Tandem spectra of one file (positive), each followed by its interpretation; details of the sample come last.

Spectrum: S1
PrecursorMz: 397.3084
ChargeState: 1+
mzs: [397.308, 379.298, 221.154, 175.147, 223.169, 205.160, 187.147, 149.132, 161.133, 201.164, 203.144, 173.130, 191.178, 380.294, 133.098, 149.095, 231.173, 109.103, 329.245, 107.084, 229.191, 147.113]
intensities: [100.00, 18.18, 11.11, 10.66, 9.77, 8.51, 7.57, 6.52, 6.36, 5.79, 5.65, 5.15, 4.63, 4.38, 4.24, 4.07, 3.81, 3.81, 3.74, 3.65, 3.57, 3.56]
ion: ["precursor", "C27H39O+ (H2O lost)", "C14H21O2+", "C13H19+", "C14H23O2+", "C14H21O+", "C14H19+", null, null, "C15H21+", "C14H19O+", "C13H17+", null, null, null, "C10H13O+", "C16H23O+", null, "C22H33O2+ (C5H8 lost)", "C8H11+", null, null]
Assignment: Ion formula C27H41O2+; adduct and structure open. Estimated probability 1.00. tR 8.9 min.

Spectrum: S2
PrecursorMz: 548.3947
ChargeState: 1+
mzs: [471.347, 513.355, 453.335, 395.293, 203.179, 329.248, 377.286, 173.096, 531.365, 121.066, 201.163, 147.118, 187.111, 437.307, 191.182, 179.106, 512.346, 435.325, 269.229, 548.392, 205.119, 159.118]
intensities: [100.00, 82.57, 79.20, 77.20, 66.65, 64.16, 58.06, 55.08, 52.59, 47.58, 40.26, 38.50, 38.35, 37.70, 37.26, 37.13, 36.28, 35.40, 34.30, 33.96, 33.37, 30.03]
ion: ["C30H47O4+ (C2H7NO2 lost)", "C32H49O5+ (H2O + NH3 lost)", "C30H45O3+ (C2H9NO3 lost)", null, null, "C22H33O2+", "C20H41O6+", "C12H13O+", "C32H51O6+ (NH3 lost)", "C8H9O+", "C15H21+", "C11H15+", "C13H15O+", "C29H41O3+", null, "C11H15O2+", null, "C30H43O2+", "C20H29+", "precursor", null, "C12H15+"]
Assignment: Ion formula C32H54NO6+; adduct and structure open. Estimated probability 0.92. tR 9.2 min.

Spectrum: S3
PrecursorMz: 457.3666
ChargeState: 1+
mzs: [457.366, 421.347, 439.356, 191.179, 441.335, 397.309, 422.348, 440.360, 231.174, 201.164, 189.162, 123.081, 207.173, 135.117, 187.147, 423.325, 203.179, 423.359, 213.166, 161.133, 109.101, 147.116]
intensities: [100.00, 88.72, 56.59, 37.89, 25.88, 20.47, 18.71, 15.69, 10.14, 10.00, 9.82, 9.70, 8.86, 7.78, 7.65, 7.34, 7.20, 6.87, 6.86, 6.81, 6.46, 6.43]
ion: ["precursor", "C30H45O+ (2 H2O lost)", "C30H47O2+ (H2O lost)", null, "C29H45O3+ (CH4 lost)", "C27H41O2+ (C3H8O lost)", null, null, "C16H23O+", "C15H21+", null, "C8H11O+", "C14H23O+", null, "C14H19+", "C29H43O2+ (CH6O lost)", null, null, null, null, "C8H13+", "C11H15+"]
Assignment: Ion formula C30H49O3+; adduct and structure open. Estimated probability 1.00. tR 9.0 min.

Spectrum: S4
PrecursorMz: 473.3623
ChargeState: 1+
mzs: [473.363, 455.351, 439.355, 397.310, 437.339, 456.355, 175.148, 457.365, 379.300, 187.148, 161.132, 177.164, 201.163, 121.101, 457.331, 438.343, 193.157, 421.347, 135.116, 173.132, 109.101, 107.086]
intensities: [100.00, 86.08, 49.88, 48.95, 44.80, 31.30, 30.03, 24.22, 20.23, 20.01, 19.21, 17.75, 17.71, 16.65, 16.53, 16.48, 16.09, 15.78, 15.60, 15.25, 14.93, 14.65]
ion: ["precursor", "C30H47O3+ (H2O lost)", null, "C27H41O2+ (C3H8O2 lost)", "C30H45O2+ (2 H2O lost)", null, "C13H19+", null, "C27H39O+ (C3H10O3 lost)", "C14H19+", null, "C13H21+", "C15H21+", null, "C29H45O4+ (CH4 lost)", null, "C13H21O+", null, null, "C13H17+", "C8H13+", "C8H11+"]
Assignment: Ion formula C30H49O4+; adduct and structure open. Class: Prenol lipids. Estimated probability 1.00. tR 9.0 min.

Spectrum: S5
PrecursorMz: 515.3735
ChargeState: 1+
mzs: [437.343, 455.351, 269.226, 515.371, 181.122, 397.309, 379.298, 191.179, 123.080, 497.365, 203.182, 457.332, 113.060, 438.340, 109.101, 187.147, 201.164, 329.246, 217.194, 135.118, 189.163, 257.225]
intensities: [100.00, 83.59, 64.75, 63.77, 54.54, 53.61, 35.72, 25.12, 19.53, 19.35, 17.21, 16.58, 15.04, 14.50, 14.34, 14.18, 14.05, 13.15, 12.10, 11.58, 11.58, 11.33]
ion: ["C30H45O2+ (C2H6O3 lost)", "C30H47O3+ (C2H4O2 lost)", "C20H29+", "precursor", "C11H17O2+", "C27H41O2+", "C27H39O+", null, "C8H11O+", "C32H49O4+ (H2O lost)", null, "C29H45O4+ (C3H6O lost)", "C6H9O2+", null, "C8H13+", "C14H19+", "C15H21+", "C22H33O2+", "C16H25+", null, null, "C19H29+"]
Assignment: Ion formula C32H51O5+; adduct and structure open. Class: Prenol lipids. Estimated probability 0.97. tR 9.0 min.

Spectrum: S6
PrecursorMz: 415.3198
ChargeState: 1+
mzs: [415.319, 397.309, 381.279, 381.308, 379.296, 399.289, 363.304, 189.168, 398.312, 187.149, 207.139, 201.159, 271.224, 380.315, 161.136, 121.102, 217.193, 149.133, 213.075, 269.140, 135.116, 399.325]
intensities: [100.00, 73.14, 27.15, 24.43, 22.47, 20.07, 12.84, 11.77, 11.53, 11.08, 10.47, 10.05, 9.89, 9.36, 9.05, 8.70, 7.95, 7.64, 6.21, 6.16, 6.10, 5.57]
ion: ["precursor", "C27H41O2+ (H2O lost)", "C26H37O2+ (CH6O lost)", null, "C27H39O+ (2 H2O lost)", "C26H39O3+ (CH4 lost)", null, null, null, "C14H19+", "C13H19O2+", null, "C16H31O3+", null, null, null, "C16H25+", null, null, null, null, null]
Assignment: Ion formula C27H43O3+; adduct and structure open. Estimated probability 0.91. tR 9.2 min.
Chance of each structure for C27H42O3 [M+H]+: delta7-Dafachronic acid, CC(CCCC(C)C1CCC2C3=CCC4CC(=O)CCC4(C)C3CCC21C)C(=O)O, p=0.10; something else, p=0.90

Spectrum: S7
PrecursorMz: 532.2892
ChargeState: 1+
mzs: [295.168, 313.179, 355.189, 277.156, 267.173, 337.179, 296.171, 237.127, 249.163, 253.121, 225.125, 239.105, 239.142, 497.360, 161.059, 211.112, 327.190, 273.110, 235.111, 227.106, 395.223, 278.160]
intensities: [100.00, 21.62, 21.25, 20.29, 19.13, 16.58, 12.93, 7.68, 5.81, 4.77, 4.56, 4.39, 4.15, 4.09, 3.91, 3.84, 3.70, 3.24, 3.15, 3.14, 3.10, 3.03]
ion: ["C20H23O2+", "C20H25O3+", "C22H27O4+", "C20H21O+", "C19H23O+", "C22H25O3+", null, "C17H17O+", "C19H21+", "C17H17O2+", "C16H17O+", "C16H15O2+", "C17H19O+", null, null, null, null, null, null, null, null, null]
Assignment: C29H42NO8+; most likely C29H38O8 as [M+NH4]+. No structure assigned. Class: Prenol lipids. Estimated probability 0.93. tR 8.7 min.

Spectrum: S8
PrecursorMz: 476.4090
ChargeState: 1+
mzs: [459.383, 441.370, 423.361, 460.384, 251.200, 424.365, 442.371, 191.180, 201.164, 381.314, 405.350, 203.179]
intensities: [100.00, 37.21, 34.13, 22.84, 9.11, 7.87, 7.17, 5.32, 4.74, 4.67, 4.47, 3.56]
ion: ["C30H51O3+ (NH3 lost)", "C30H49O2+ (H2O + NH3 lost)", "C30H47O+ (2 H2O + NH3 lost)", null, "C16H27O2+", null, null, null, "C15H21+", "C27H41O+ (C3H13NO2 lost)", "C30H45+ (H9NO3 lost)", null]
Assignment: Ion formula C30H54NO3+; adduct and structure open. Estimated probability 1.00. tR 8.8 min.

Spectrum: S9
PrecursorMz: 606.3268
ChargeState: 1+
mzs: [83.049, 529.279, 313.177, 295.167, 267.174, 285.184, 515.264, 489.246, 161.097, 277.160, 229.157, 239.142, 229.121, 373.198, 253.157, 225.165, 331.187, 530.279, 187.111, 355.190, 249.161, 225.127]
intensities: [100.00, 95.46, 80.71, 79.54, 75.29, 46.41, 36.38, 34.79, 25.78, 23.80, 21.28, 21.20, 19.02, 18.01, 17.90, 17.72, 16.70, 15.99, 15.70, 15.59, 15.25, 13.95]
ion: ["C5H7O+", "C30H41O8+ (C2H7NO2 lost)", "C20H25O3+", "C20H23O2+", "C19H23O+", "C19H25O2+", "C29H39O8+ (C3H9NO2 lost)", "C27H37O8+", "C11H13O+", "C20H21O+", "C16H21O+", "C17H19O+", "C15H17O2+", "C22H29O5+", "C18H21O+", "C17H21+", "C20H27O4+", "C29H40NO8+ (C3H8O2 lost)", "C13H15O+", "C22H27O4+", "C19H21+", "C16H17O+"]
Assignment: C32H48NO10+; most likely C32H44O10 as [M+NH4]+. No structure assigned. Class: Prenol lipids. Estimated probability 0.90. tR 8.8 min.
Chance of each structure for C32H44O10 [M+NH4]+: CC(=O)OC1C(C)=CC23OC2(CC(C)C3OC(C)=O)C(=O)C(C)C(OC(C)=O)C2C(C1OC(=O)C1(C)CC1C)C2(C)C, p=0.17; CC(=O)OC1C(C)=CC23OC2(CC(C)C3OC(=O)C2(C)CC2C)C(=O)C(C)C(OC(C)=O)C2C(C1OC(C)=O)C2(C)C, p=0.12; something else, p=0.71

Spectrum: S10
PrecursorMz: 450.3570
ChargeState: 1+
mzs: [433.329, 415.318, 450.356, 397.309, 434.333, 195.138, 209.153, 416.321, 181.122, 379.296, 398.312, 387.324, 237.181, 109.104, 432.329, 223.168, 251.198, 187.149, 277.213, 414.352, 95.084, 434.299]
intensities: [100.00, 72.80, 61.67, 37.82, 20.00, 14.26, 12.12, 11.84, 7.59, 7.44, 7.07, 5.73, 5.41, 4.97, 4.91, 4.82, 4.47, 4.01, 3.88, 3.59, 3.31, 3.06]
ion: ["C27H45O4+ (NH3 lost)", "C27H43O3+ (H2O + NH3 lost)", "precursor", "C27H41O2+ (2 H2O + NH3 lost)", null, "C12H19O2+", "C13H21O2+", null, "C11H17O2+", "C27H39O+ (H9NO3 lost)", null, "C26H43O2+ (CH5NO2 lost)", null, null, null, "C14H23O2+", "C16H27O2+", "C14H19+", null, null, null, null]
Assignment: Ion formula C27H48NO4+; adduct and structure open. Estimated probability 0.99. tR 9.0 min.

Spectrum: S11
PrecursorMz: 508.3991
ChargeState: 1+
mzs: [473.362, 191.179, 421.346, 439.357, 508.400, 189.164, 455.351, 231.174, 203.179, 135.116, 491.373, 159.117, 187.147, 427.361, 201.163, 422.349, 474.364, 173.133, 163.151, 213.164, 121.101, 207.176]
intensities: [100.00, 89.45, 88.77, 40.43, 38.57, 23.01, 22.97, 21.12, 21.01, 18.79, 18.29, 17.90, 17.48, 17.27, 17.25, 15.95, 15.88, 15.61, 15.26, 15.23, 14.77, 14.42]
ion: ["C30H49O4+ (H2O + NH3 lost)", null, null, null, "precursor", null, "C30H47O3+ (2 H2O + NH3 lost)", "C16H23O+", null, null, "C30H51O5+ (NH3 lost)", "C12H15+", "C14H19+", "C29H47O2+ (CH7NO3 lost)", "C15H21+", null, null, "C13H17+", null, "C16H21+", null, "C14H23O+"]
Assignment: C30H54NO5+; most likely C30H50O5 as [M+NH4]+. No structure assigned. Estimated probability 0.94. tR 9.0 min.

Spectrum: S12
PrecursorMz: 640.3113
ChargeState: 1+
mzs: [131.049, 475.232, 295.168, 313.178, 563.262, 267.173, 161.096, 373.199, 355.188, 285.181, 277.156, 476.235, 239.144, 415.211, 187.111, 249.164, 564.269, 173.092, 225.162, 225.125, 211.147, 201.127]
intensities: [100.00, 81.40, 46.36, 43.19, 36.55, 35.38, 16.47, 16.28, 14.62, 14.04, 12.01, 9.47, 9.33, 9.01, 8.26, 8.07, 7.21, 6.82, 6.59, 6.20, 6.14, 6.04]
ion: ["C9H7O+", "C26H35O8+", "C20H23O2+", "C20H25O3+", "C33H39O8+ (C2H7NO2 lost)", "C19H23O+", "C11H13O+", "C22H29O5+", "C22H27O4+", "C19H25O2+", "C20H21O+", null, "C17H19O+", "C24H31O6+", "C13H15O+", "C19H21+", null, null, "C17H21+", "C16H17O+", "C16H19+", "C14H17O+"]
Assignment: C35H46NO10+; most likely C35H42O10 as [M+NH4]+. No structure assigned. Estimated probability 0.98. tR 8.8 min.

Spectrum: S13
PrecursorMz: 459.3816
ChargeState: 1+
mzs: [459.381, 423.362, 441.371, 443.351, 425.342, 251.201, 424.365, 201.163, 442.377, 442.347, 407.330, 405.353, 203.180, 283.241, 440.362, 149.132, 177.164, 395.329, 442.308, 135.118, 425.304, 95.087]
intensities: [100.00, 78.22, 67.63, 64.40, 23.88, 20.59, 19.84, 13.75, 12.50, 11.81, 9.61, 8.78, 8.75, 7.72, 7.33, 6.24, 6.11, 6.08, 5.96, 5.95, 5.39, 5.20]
ion: ["precursor", "C30H47O+ (2 H2O lost)", "C30H49O2+ (H2O lost)", "C29H47O3+ (CH4 lost)", "C29H45O2+ (CH6O lost)", "C16H27O2+", null, "C15H21+", null, null, "C29H43O+ (CH8O2 lost)", "C30H45+ (3 H2O lost)", null, "C21H31+", null, null, "C13H21+", "C28H43O+ (C2H8O2 lost)", null, null, null, null]
Assignment: C30H51O3+; most likely C30H50O3 as [M+H]+. No structure assigned. Estimated probability 0.93. tR 8.8 min.

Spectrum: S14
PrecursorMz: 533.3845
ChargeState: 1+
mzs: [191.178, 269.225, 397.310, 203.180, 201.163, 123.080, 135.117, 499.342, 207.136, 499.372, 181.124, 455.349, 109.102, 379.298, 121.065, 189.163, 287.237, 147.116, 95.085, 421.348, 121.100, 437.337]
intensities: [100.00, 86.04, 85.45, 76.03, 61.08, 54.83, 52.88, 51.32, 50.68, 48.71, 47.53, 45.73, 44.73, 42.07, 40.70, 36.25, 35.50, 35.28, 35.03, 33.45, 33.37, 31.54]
ion: [null, "C20H29+", "C27H41O2+", null, "C15H21+", "C8H11O+", null, "C31H47O5+ (CH6O lost)", "C13H19O2+", null, "C11H17O2+", "C30H47O3+ (C2H6O3 lost)", "C8H13+", null, "C8H9O+", null, "C20H31O+", "C11H15+", "C7H11+", null, null, "C30H45O2+ (C2H8O4 lost)"]
Assignment: Ion formula C32H53O6+; adduct and structure open. Estimated probability 0.98. tR 9.0 min.

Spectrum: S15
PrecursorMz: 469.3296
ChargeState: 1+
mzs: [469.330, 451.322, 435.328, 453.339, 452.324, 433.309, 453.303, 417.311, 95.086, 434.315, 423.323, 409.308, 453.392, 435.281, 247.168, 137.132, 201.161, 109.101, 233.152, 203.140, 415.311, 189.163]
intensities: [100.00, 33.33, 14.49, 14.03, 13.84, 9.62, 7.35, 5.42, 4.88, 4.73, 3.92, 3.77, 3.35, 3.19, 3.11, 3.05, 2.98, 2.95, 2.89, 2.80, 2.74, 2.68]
ion: ["precursor", "C30H43O3+ (H2O lost)", null, null, null, "C30H41O2+ (2 H2O lost)", "C29H41O4+ (CH4 lost)", null, "C7H11+", null, "C29H43O2+ (CH2O2 lost)", "C28H41O2+ (C2H4O2 lost)", null, null, "C16H23O2+", "C10H17+", "C15H21+", "C8H13+", "C15H21O2+", null, null, null]
Assignment: Ion formula C30H45O4+; adduct and structure open. Estimated probability 1.00. tR 8.8 min.

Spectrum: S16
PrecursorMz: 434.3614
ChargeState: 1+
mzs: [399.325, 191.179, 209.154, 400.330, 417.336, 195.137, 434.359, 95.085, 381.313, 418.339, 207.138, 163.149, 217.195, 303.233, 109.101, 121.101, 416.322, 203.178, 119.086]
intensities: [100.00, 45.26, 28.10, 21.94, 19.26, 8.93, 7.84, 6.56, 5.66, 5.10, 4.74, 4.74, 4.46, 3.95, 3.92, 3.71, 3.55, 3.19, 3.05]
ion: ["C27H43O2+ (H2O + NH3 lost)", null, "C13H21O2+", null, "C27H45O3+ (NH3 lost)", "C12H19O2+", "precursor", "C7H11+", "C27H41O+ (2 H2O + NH3 lost)", null, "C13H19O2+", null, "C16H25+", null, null, null, null, null, null]
Assignment: Ion formula C27H48NO3+; adduct and structure open. Estimated probability 1.00. tR 8.7 min.

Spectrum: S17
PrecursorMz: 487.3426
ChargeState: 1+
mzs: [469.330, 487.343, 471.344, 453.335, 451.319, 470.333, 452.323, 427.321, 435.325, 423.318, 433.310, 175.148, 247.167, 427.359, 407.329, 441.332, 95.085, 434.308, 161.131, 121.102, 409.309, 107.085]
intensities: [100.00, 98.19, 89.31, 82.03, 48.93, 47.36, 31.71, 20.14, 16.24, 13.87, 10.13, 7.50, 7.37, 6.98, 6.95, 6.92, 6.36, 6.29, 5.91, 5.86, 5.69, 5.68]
ion: ["C30H45O4+ (H2O lost)", "precursor", null, null, "C30H43O3+ (2 H2O lost)", null, null, "C28H43O3+ (C2H4O2 lost)", null, null, "C30H41O2+ (3 H2O lost)", "C13H19+", "C16H23O2+", null, "C29H43O+ (CH4O4 lost)", "C29H45O3+ (CH2O2 lost)", "C7H11+", null, null, null, "C28H41O2+ (C2H6O3 lost)", "C8H11+"]
Assignment: Ion formula C30H47O5+; adduct and structure open. Estimated probability 0.91. tR 8.8 min.

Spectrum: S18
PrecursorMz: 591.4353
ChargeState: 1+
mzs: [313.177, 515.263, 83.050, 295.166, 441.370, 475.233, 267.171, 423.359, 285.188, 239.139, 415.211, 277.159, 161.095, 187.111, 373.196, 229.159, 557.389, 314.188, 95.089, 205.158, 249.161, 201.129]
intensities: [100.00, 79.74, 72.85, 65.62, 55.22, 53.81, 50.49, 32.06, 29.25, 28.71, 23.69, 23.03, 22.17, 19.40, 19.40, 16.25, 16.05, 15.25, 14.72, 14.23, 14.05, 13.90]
ion: [null, null, "C5H7O+", null, null, null, null, null, null, "C12H19N2O3+", null, "C20H21O+", "C11H13O+", "C13H15O+", null, "C16H21O+", "C33H53N2O5+ (CH6O lost)", "C23H24N+", null, "C14H21O+", null, "C14H17O+"]
Assignment: Ion formula C34H59N2O6+; adduct and structure open. Another ion of the same compound would help confirm this. Estimated probability 0.93. tR 8.8 min.

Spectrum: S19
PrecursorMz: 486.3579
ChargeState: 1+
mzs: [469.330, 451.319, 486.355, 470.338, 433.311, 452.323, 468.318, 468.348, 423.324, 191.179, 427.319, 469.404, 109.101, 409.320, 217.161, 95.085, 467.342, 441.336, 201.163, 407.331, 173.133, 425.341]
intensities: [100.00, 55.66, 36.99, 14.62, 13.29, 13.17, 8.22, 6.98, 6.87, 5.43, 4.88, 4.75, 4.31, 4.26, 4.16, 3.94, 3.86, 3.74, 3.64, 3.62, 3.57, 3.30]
ion: ["C30H45O4+ (NH3 lost)", "C30H43O3+ (H2O + NH3 lost)", "precursor", null, "C30H41O2+ (2 H2O + NH3 lost)", null, null, "C30H46NO3+ (H2O lost)", "C29H43O2+ (CH5NO2 lost)", null, "C28H43O3+ (C2H5NO lost)", null, "C8H13+", null, null, null, null, null, null, null, null, null]
Assignment: C30H48NO4+; most likely C30H44O4 as [M+NH4]+. No structure assigned. Class: Prenol lipids. Estimated probability 0.92. tR 9.1 min.

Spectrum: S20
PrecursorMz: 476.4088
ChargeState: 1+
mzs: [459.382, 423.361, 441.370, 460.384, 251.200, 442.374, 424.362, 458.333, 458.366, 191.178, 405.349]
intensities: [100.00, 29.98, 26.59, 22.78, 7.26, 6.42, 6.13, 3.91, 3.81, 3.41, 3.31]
ion: ["C30H51O3+ (NH3 lost)", "C30H47O+ (2 H2O + NH3 lost)", "C30H49O2+ (H2O + NH3 lost)", null, "C16H27O2+", null, null, null, null, null, null]
Assignment: C30H54NO3+; most likely C30H50O3 as [M+NH4]+. No structure assigned. Estimated probability 0.96. tR 9.2 min.

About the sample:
Source given for the study: eudicotyledons
Mass spectrometer: Maxis II q-TOF
Preparation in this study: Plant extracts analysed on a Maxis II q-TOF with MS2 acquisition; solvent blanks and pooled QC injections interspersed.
Title: Various plant parts
Repository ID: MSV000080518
